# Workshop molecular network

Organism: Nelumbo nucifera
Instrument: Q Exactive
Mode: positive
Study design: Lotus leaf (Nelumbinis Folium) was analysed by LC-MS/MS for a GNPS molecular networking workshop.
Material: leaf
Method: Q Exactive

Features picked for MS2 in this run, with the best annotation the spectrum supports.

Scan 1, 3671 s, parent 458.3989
81.0703[234] "C6H9+"
93.0702[143] "C7H9+"
94.0655[227]
95.0858[238] "C7H11+"
105.0701[141] "C8H9+"
107.0857[146] "C8H11+"
109.1013[200] "C8H13+"
121.1012[188] "C9H13+"
135.1167[108] "C10H15+"
149.1323[112] "C11H17+"
167.9934[326]
195.0912[125]
219.1740[999] "C15H23O+"
220.1772[189]
240.1126[586]
241.1159[106]
265.1078[117]
366.1342[219]
Annotation: Ion formula C30H52NO2+; adduct and structure open.

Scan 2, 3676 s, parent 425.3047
57.0706[141] "C4H9+"
67.0548[175] "C5H7+"
69.0704[284] "C5H9+"
81.0703[934] "C6H9+"
83.0860[122] "C6H11+"
89.0601[275]
93.0702[164] "C7H9+"
95.0858[637] "C7H11+"
107.0857[210] "C8H11+"
109.1013[472] "C8H13+"
121.1011[241] "C9H13+"
123.1168[264] "C9H15+"
133.0858[161]
135.1167[216] "C10H15+"
137.1323[148] "C10H17+"
149.1323[252] "C11H17+"
165.0908[420] "C10H13O2+"
167.0700[999] "C9H11O3+"
Annotation: C28H41O3+; most likely C28H40O3 as [M+H]+. No structure assigned. Class: Prenol lipids.
Chance of each structure for C28H40O3 [M+H]+: COC1=CC(=O)C(C)=C(CC=C(C)CCC=C(C)CCC=C(C)CCC=C(C)C)C1=O, p=45% | COC1=CC(=O)C(CC=C(C)CCC=C(C)CCC=C(C)CCC=C(C)C)=C(C)C1=O (in silico), p=3% | none of these, p=52%

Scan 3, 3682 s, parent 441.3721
57.0706[418] "C4H9+"
69.0704[542] "C5H9+"
81.0703[999] "C6H9+"
83.0859[292] "C6H11+"
89.0601[354]
93.0702[323] "C7H9+"
95.0858[934] "C7H11+"
107.0857[347] "C8H11+"
109.1013[680] "C8H13+"
121.1012[462] "C9H13+"
123.1168[363] "C9H15+"
133.1010[256] "C10H13+"
135.0804[452] "C9H11O+"
135.1167[349] "C10H15+"
149.1323[311] "C11H17+"
164.1068[582]
219.1741[273] "C15H23O+"
422.3422[257]
Annotation: Ion formula C30H49O2+; adduct and structure open.

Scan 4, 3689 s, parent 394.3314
57.0705[70] "C4H9+"
69.0704[74] "C5H9+"
71.0861[68] "C5H11+"
81.0704[84] "C6H9+"
83.0860[80] "C6H11+"
89.0601[287]
95.0858[87] "C7H11+"
97.1014[40]
109.1013[83] "C8H13+"
121.1012[41] "C9H13+"
123.1167[49] "C9H15+"
133.0858[130]
135.1166[39]
138.0912[442] "C8H12NO+"
156.1016[999] "C8H14NO2+"
157.1053[92]
189.0909[43] "C12H13O2+"
195.1224[107]
Annotation: Ion formula C24H44NO3+; adduct and structure open.

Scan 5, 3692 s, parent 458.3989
81.0703[999] "C6H9+"
85.0652[504] "C5H9O+"
93.0702[757] "C7H9+"
95.0858[977] "C7H11+"
105.0700[643] "C8H9+"
107.0857[572] "C8H11+"
109.1013[707] "C8H13+"
119.0855[432] "C9H11+"
121.1012[892] "C9H13+"
123.1168[413] "C9H15+"
133.1011[394] "C10H13+"
135.1166[482] "C10H15+"
147.1166[416] "C11H15+"
149.1322[404] "C11H17+"
161.1321[541] "C12H17+"
163.1478[427] "C12H19+"
219.1740[761] "C15H23O+"
240.1126[492]
Annotation: C30H52NO2+; most likely C30H48O2 as [M+NH4]+. No structure assigned.

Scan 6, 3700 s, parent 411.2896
57.0706[121] "C4H9+"
67.0548[105] "C5H7+"
69.0704[163] "C5H9+"
81.0703[433] "C6H9+"
93.0702[110] "C7H9+"
95.0858[358] "C7H11+"
107.0857[163] "C8H11+"
109.1013[380] "C8H13+"
121.1012[171] "C9H13+"
123.1168[169] "C9H15+"
135.1166[148] "C10H15+"
137.1323[103] "C10H17+"
147.1165[104] "C11H15+"
149.1323[153] "C11H17+"
151.0751[307] "C9H11O2+"
153.0543[999] "C8H9O3+"
193.0855[135] "C11H13O3+"
203.1065[131] "C13H15O2+"
Annotation: Ion formula probably C27H39O3+.

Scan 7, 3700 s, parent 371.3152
55.0549[76] "C4H7+"
57.0706[339] "C4H9+"
71.0861[286] "C5H11+"
73.0473[426]
89.0601[103]
91.0579[407]
95.0857[109] "C7H11+"
101.0599[475] "C5H9O2+"
109.1013[80] "C8H13+"
111.0441[722] "C6H7O2+"
129.0545[999] "C6H9O3+"
147.0648[270] "C6H11O4+"
198.1271[77]
260.0194[96]
285.0092[324]
286.0087[83]
316.0817[538]
332.2940[204]
Annotation: Ion formula C22H43O4+; adduct and structure open.

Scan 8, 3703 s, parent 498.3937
57.0706[52] "C4H9+"
69.0704[36]
74.0969[999] "C4H12N+"
75.1003[43]
81.0703[93] "C6H9+"
83.0859[40]
89.0601[225]
93.0703[33]
95.0859[103] "C7H11+"
97.1014[33]
107.0855[32]
109.1013[78] "C8H13+"
121.1011[53] "C9H13+"
123.1166[43] "C9H15+"
133.0858[110]
167.0698[32]
219.1738[248] "C15H23O+"
220.1772[34]
Annotation: Ion formula C32H52NO3+; adduct and structure open.

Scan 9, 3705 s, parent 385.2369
57.0706[519] "C4H9+"
81.0704[170] "C6H9+"
93.0578[128]
95.0859[182] "C7H11+"
105.0700[209] "C8H9+"
107.0858[126] "C8H11+"
109.1014[194] "C8H13+"
131.0852[133] "C10H11+"
214.1587[316]
217.1588[156] "C15H21O+"
219.1739[834] "C15H23O+"
283.1686[999] "C19H23O2+"
284.1718[176]
298.3091[171]
311.1632[241]
339.2311[465]
367.2259[195]
385.2361[391] "C24H33O4+ (precursor)"
Annotation: Ion formula C24H33O4+; adduct and structure open.

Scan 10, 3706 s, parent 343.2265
57.0706[106] "C4H9+"
81.0703[219] "C6H9+"
89.0601[209]
95.0858[220] "C7H11+"
104.0497[132]
107.0858[104] "C8H11+"
109.1014[185] "C8H13+"
121.1012[141] "C9H13+"
123.1167[146] "C9H15+"
151.0322[519]
163.1481[132] "C12H19+"
167.0700[999] "C9H11O3+"
181.0854[98] "C10H13O3+"
195.0911[166]
207.1013[361] "C12H15O3+"
227.0633[240]
252.0579[152]
341.1372[252]
Annotation: Ion formula C22H31O3+; adduct and structure open.

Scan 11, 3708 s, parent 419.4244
55.0549[215] "C4H7+"
57.0706[539] "C4H9+"
67.0548[345] "C5H7+"
69.0704[547] "C5H9+"
71.0861[313] "C5H11+"
81.0703[766] "C6H9+"
83.0860[647] "C6H11+"
85.0652[205] "C5H9O+"
85.1016[210] "C6H13+"
89.0600[372]
95.0858[999] "C7H11+"
97.1015[642] "C7H13+"
109.1013[771] "C8H13+"
111.1170[311] "C8H15+"
121.1011[224] "C9H13+"
123.1168[426] "C9H15+"
135.1167[203] "C10H15+"
137.1323[201] "C10H17+"
Annotation: Ion formula C29H55O+; adduct and structure open.

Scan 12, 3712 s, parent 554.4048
81.0703[999] "C6H9+"
83.0496[949] "C5H7O+"
89.0601[302]
95.0859[256] "C7H11+"
98.0603[351] "C5H8NO+"
109.1014[156] "C8H13+"
116.0707[190] "C5H10NO2+"
123.1168[639] "C9H15+"
130.1590[239] "C8H20N+"
133.0858[190]
138.1275[188] "C9H16N+"
180.1379[168] "C11H18NO+"
198.1486[609] "C11H20NO2+"
219.1742[185] "C15H23O+"
239.2365[156] "C16H31O+"
298.1644[182] "C15H24NO5+"
337.3091[185]
436.3777[226] "C27H50NO3+"
Annotation: C31H56NO7+; most likely C31H55NO7 as [M+H]+. No structure assigned.

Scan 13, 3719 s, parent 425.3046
57.0706[151] "C4H9+"
67.0548[109] "C5H7+"
69.0704[220] "C5H9+"
81.0703[848] "C6H9+"
89.0600[316]
93.0701[133] "C7H9+"
95.0858[540] "C7H11+"
107.0857[163] "C8H11+"
109.1013[377] "C8H13+"
121.1011[201] "C9H13+"
123.1168[195] "C9H15+"
133.0858[169]
135.1167[164] "C10H15+"
137.1323[132] "C10H17+"
149.1322[206] "C11H17+"
165.0907[176] "C10H13O2+"
167.0700[999] "C9H11O3+"
207.1012[107] "C12H15O3+"
Annotation: C28H41O3+; most likely C28H40O3 as [M+H]+. No structure assigned. Class: Prenol lipids.
Chance of each structure for C28H40O3 [M+H]+: COC1=CC(=O)C(C)=C(CC=C(C)CCC=C(C)CCC=C(C)CCC=C(C)C)C1=O, p=45% | COC1=CC(=O)C(CC=C(C)CCC=C(C)CCC=C(C)CCC=C(C)C)=C(C)C1=O (in silico), p=3% | none of these, p=52%

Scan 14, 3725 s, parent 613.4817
67.0548[568] "C5H7+"
81.0703[959] "C6H9+"
89.0601[896]
93.0702[466] "C7H9+"
95.0858[999] "C7H11+"
105.0701[363] "C8H9+"
107.0857[445] "C8H11+"
109.1013[708] "C8H13+"
119.0854[385] "C9H11+"
121.1012[595] "C9H13+"
123.1168[375] "C9H15+"
133.0856[530]
133.1010[477] "C10H13+"
135.1166[497] "C10H15+"
145.1009[406] "C11H13+"
147.1166[448] "C11H15+"
159.1165[368] "C12H15+"
161.1322[327] "C12H17+"
Annotation: Ion formula probably C39H65O5+.

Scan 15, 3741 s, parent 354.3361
57.0705[75] "C4H9+"
71.0861[66] "C5H11+"
73.0473[100]
81.0703[44] "C6H9+"
85.1016[45] "C6H13+"
88.0760[999]
89.0793[41]
91.0578[90]
95.0858[56] "C7H11+"
109.1012[35]
149.0708[30]
219.1738[496]
220.1772[62]
234.1846[57]
285.0089[89]
312.3252[335]
313.3287[81]
354.3358[245] "C22H44NO2+ (precursor)"
Annotation: Ion formula C22H44NO2+; adduct and structure open.

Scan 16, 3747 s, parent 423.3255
57.0706[288] "C4H9+"
69.0704[329] "C5H9+"
81.0703[932] "C6H9+"
89.0601[505]
93.0702[146] "C7H9+"
95.0858[513] "C7H11+"
107.0856[164] "C8H11+"
109.1013[390] "C8H13+"
121.1011[209] "C9H13+"
123.1168[187] "C9H15+"
133.0858[327]
135.1167[151] "C10H15+"
137.1322[142] "C10H17+"
149.1323[179] "C11H17+"
165.0907[999] "C10H13O2+"
167.0700[311]
205.1220[168] "C13H17O2+"
212.1177[141]
Annotation: Ion formula C29H43O2+; adduct and structure open.
Chance of each structure: Vatiquinone, CC(C)=CCCC(C)=CCCC(C)=CCCC(C)(O)CCC1=C(C)C(=O)C(C)=C(C)C1=O as [M+H-H2O]+, p=30% | CC(C)=CCCC(C)=CC=CC(C)=CCCC1(C)CCc2c(C)c(O)c(C)c(C)c2O1 as [M+H]+, p=10% | none of these, p=60%

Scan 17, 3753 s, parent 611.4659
67.0548[449] "C5H7+"
73.0473[508]
81.0703[999] "C6H9+"
91.0584[507]
93.0702[694] "C7H9+"
95.0859[942] "C7H11+"
105.0700[681] "C8H9+"
107.0856[635] "C8H11+"
109.1014[678] "C8H13+"
119.0856[523] "C9H11+"
121.1012[806] "C9H13+"
133.1012[610] "C10H13+"
135.1167[449] "C10H15+"
145.1010[670] "C11H13+"
147.1166[552] "C11H15+"
159.1166[471] "C12H15+"
219.1742[626]
285.0090[568]
Annotation: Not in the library, but it fragments like DG 36:6 offset by -2.0157 = -H2. Ion C39H63O5+, neutral C39H62O5. Likely change: two fewer hydrogens (one more ring or double bond). The link is tentative.

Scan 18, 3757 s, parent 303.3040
67.0548[340] "C5H7+"
69.0704[224] "C5H9+"
79.0547[148] "C6H7+"
81.0703[675] "C6H9+"
83.0859[247] "C6H11+"
88.0219[509]
93.0702[348] "C7H9+"
95.0858[699] "C7H11+"
97.1015[213] "C7H13+"
107.0856[403] "C8H11+"
109.1013[484] "C8H13+"
121.1011[870] "C9H13+"
123.1167[259] "C9H15+"
135.1166[999] "C10H15+"
149.1322[532] "C11H17+"
163.1479[296] "C12H19+"
177.1634[148] "C13H21+"
303.3039[808] "C22H39+ (precursor)"
Annotation: Ion formula C22H39+; adduct and structure open. May be an in-source fragment.

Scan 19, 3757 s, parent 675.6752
57.0705[490] "C4H9+"
69.0704[552] "C5H9+"
71.0861[372] "C5H11+"
81.0703[514] "C6H9+"
83.0859[775] "C6H11+"
95.0858[536] "C7H11+"
97.1014[820] "C7H13+"
109.1013[406] "C8H13+"
111.1169[450] "C8H15+"
114.0914[296] "C6H12NO+"
121.1011[343] "C9H13+"
135.1166[438] "C10H15+"
149.1321[324] "C11H17+"
219.1739[999] "C15H23O+"
240.1124[363]
303.3040[425] "C22H39+"
321.3141[334]
338.3409[509]
Annotation: Ion formula C44H87N2O2+; adduct and structure open.

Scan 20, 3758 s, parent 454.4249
57.0706[250] "C4H9+"
71.0861[209] "C5H11+"
81.0703[85] "C6H9+"
85.1016[154] "C6H13+"
89.0601[193]
95.0858[111] "C7H11+"
121.1011[85] "C9H13+"
133.0858[97]
138.1275[268] "C9H16N+"
166.1223[175] "C10H16NO+"
184.1329[695] "C10H18NO2+"
185.1363[81]
219.1739[999] "C15H23O+"
220.1773[162]
240.2316[147] "C15H30NO+"
254.2469[94]
270.3150[178] "C18H40N+"
271.2740[107]
Annotation: C28H56NO3+; most likely C28H55NO3 as [M+H]+. No structure assigned. Class: Fatty Acyls.
Chance of each structure for C28H55NO3 [M+H]+: 10-(octadecylamino)-10-oxodecanoic acid, CCCCCCCCCCCCCCCCCCNC(=O)CCCCCCCCC(=O)O, p=47% | none of these, p=53%
